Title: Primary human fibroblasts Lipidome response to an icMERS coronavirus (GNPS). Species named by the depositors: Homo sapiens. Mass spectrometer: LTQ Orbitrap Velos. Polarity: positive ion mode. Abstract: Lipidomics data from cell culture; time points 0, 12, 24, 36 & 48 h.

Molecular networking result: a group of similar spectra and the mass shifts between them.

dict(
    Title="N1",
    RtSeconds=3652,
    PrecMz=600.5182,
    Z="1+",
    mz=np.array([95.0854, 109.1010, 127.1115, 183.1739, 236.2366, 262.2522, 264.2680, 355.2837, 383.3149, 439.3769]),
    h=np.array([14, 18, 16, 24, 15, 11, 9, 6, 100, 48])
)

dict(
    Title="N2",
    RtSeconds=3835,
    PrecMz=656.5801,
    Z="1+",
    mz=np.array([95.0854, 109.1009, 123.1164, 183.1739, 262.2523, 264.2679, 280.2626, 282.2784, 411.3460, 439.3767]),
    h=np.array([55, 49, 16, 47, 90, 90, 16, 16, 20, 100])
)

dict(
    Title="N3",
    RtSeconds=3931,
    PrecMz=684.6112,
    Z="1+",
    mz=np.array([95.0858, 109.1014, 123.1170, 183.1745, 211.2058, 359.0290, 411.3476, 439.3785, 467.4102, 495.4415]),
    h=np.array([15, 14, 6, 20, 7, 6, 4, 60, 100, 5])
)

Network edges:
N3 - N1: 84.0930 (+C6H12)
N2 - N1: 56.0618 (+C4H8)

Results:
N1: triacylglycerol; TG 32:0; C35H66O6; [M+NH4]+.
N3: [M+NH4]+ of TG 38:0, C41H78O6 (rule-based lipid annotation).
N2: Ion formula C39H78NO6+; adduct and structure open. Class: Glycerolipids.
